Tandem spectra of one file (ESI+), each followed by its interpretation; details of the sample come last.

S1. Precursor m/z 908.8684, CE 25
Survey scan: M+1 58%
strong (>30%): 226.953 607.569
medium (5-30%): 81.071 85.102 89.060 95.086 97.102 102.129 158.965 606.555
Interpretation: Composition C57H114NO6+; not identified further. Class: Glycerolipids. (p = 1.00). Retention time: 1241 s.
Assigned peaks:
607.569: C39H75O4+
97.102: C7H13+
95.086: C7H11+
85.102: C6H13+
81.071: C6H9+

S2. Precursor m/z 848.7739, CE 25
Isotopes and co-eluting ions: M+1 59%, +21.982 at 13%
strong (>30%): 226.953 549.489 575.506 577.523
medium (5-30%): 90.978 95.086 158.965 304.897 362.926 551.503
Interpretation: [M+NH4]+ of TG 50:2, C53H98O6 (rule-based lipid annotation). Sum composition; the individual chains are not resolved. Retention time: 1243 s.
Assigned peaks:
577.523: C37H69O4+
575.506: C37H67O4+
95.086: C7H11+

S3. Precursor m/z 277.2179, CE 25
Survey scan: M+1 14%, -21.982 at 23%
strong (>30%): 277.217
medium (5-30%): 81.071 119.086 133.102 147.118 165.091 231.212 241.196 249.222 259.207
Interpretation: Composition C18H29O2+; not identified further. (p = 1.00). Retention time: 1244 s.
Assigned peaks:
277.217: precursor
259.207: C18H27O+ (loss of H2O)
231.212: C17H27+ (loss of CH2O2)
165.091: C10H13O2+ (loss of C8H16)
147.118: C11H15+ (loss of C7H14O2)
133.102: C10H13+ (loss of C8H16O2)
119.086: C9H11+ (loss of C9H18O2)
81.071: C6H9+ (loss of C12H20O2)

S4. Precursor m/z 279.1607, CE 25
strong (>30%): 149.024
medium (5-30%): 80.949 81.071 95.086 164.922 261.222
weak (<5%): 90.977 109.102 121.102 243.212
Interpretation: C16H23O4+; most likely C16H22O4 as [M+H]+. No structure assigned. Class: Benzene and substituted derivatives. (p = 0.79). Retention time: 1244 s.
Assigned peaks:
149.024: C8H5O3+ (loss of C8H18O)
121.102: C9H13+ (loss of C7H10O4)
109.102: C8H13+ (loss of C8H10O4)
95.086: C7H11+ (loss of C9H12O4)
81.071: C6H9+ (loss of C10H14O4)
Possible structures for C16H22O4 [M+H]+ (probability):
16% Dibutyl phthalate, CCCCOC(=O)c1ccccc1C(=O)OCCCC
5% Diisobutyl phthalate, CC(C)COC(=O)c1ccccc1C(=O)OCC(C)C
5% Octyl hydrogen phthalate, CCCCCCCCOC(=O)c1ccccc1C(=O)O
4% 2-O-butan-2-yl 1-O-butyl benzene-1,2-dicarboxylate, CCCCOC(=O)c1ccccc1C(=O)OC(C)CC
70% none of these

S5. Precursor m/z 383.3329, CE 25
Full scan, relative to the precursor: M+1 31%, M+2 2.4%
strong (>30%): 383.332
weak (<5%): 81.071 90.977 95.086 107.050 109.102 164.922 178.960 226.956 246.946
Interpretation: Composition C27H43O+; not identified further. Class: Steroids and steroid derivatives. (p = 0.99). Retention time: 1244 s.
Assigned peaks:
383.332: precursor
109.102: C8H13+
107.050: C7H7O+
95.086: C7H11+
81.071: C6H9+
Possible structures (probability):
20% 3,5-cholestadien-7-one, CC(C)CCCC(C)C1CCC2C3C(=O)C=C4C=CCCC4(C)C3CCC12C as [M+H]+
12% CC(C)CCCC(C)C1CCC2C3=CC=C4CC(=O)CCC4(C)C3CCC21C as [M+H]+
6% 7-Oxocholesterol, CC(C)CCCC(C)C1CCC2C3C(=O)C=C4CC(O)CCC4(C)C3CCC12C as [M+H-H2O]+
5% CC(C)CCCC(C)C1CCC2C3C(C=O)=C4C=CCCC4(C)C3CCC12C as [M+H]+
3% CC(C)CCCC(C)C1CCC2C3CC(=O)C4=CC=CCC4(C)C3CCC12C as [M+H]+
54% none of these

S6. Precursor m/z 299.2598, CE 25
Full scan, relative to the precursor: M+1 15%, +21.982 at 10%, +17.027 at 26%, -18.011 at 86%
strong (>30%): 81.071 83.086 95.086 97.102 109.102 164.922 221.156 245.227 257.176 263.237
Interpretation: Composition C18H35O3+; not identified further. (p = 1.00). Retention time: 1248 s.
Assigned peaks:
109.102: C8H13+ (loss of C10H22O3)
97.102: C7H13+
95.086: C7H11+
83.086: C6H11+
81.071: C6H9+

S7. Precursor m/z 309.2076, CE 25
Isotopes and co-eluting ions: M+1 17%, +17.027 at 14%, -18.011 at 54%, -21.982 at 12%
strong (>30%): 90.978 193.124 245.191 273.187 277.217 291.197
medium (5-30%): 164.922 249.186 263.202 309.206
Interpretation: Composition C18H29O4+; not identified further. (p = 0.98). Retention time: 1249 s.
Assigned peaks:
309.206: precursor
291.197: C18H27O3+ (loss of H2O)
273.187: C18H25O2+ (loss of 2 H2O)
249.186: C16H25O2+ (loss of C2H4O2)
245.191: C17H25O+ (loss of CH2O2 + H2O)
193.124: C12H17O2+ (loss of C6H12O2)

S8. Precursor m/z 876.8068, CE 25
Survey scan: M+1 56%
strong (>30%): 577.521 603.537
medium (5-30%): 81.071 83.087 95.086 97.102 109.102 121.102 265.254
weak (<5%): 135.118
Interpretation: [M+NH4]+ of TG 52:2, C55H102O6 (rule-based lipid annotation). Retention time: 1250 s.
Assigned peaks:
265.254: C18H33O+
135.118: C10H15+
121.102: C9H13+
109.102: C8H13+
97.102: C7H13+
95.086: C7H11+
83.087: C6H11+
81.071: C6H9+

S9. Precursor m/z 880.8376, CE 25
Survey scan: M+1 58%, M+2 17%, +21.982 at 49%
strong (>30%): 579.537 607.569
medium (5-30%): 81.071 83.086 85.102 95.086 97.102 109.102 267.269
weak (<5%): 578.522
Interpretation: Lipid: TG 52:0 (C55H106O6, [M+NH4]+). Only the total of carbons and double bonds is known. Retention time: 1250 s.
Assigned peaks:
109.102: C8H13+
97.102: C7H13+
95.086: C7H11+
85.102: C6H13+
83.086: C6H11+
81.071: C6H9+

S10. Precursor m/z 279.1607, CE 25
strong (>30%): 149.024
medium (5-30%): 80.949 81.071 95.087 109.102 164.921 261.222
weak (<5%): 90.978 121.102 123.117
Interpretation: C16H23O4+; most likely C16H22O4 as [M+H]+. No structure assigned. Class: Benzene and substituted derivatives. (p = 0.71). Retention time: 1251 s.
Assigned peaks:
149.024: C8H5O3+ (loss of C8H18O)
121.102: C9H13+ (loss of C7H10O4)
109.102: C8H13+ (loss of C8H10O4)
95.087: C7H11+ (loss of C9H12O4)
81.071: C6H9+ (loss of C10H14O4)
Possible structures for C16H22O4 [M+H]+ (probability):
11% Dibutyl phthalate, CCCCOC(=O)c1ccccc1C(=O)OCCCC
5% Diisobutyl phthalate, CC(C)COC(=O)c1ccccc1C(=O)OCC(C)C
4% Octyl hydrogen phthalate, CCCCCCCCOC(=O)c1ccccc1C(=O)O
4% 2-O-butan-2-yl 1-O-butyl benzene-1,2-dicarboxylate, CCCCOC(=O)c1ccccc1C(=O)OC(C)CC
76% none of these

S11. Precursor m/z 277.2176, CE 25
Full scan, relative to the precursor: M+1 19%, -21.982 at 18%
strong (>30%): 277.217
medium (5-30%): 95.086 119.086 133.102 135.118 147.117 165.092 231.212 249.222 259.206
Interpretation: Composition C18H29O2+; not identified further. (p = 1.00) Possibly an in-source product of S7. Retention time: 1251 s.
Assigned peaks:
277.217: precursor
231.212: C17H27+ (loss of CH2O2)
165.092: C10H13O2+ (loss of C8H16)
147.117: C11H15+ (loss of C7H14O2)
135.118: C10H15+ (loss of C8H14O2)
133.102: C10H13+ (loss of C8H16O2)
119.086: C9H11+ (loss of C9H18O2)
95.086: C7H11+ (loss of C11H18O2)

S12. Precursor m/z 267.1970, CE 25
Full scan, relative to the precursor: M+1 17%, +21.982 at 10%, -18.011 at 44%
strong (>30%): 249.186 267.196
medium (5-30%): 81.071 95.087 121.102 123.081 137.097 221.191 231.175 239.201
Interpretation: Composition C16H27O3+; not identified further. (p = 1.00). Retention time: 1253 s.
Assigned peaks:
267.196: precursor
249.186: C16H25O2+ (loss of H2O)
221.191: C15H25O+ (loss of CH2O2)
137.097: C9H13O+ (loss of C7H14O2)
123.081: C8H11O+ (loss of C8H16O2)
121.102: C9H13+ (loss of C7H14O3)
95.087: C7H11+ (loss of C9H16O3)
81.071: C6H9+ (loss of C10H18O3)

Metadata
Source: Mus musculus
Instrument: Thermo Q Exactive Plus Orbitrap
Run details: material: liver; genotype: wild type; method: positive mode, reversed phase C18; treatment: normal diet; time: 16 weeks; chromatography: Reversed phase; ACQUITY UPLC CSH C18 (100 x 2.1mm,1.7um)
Title: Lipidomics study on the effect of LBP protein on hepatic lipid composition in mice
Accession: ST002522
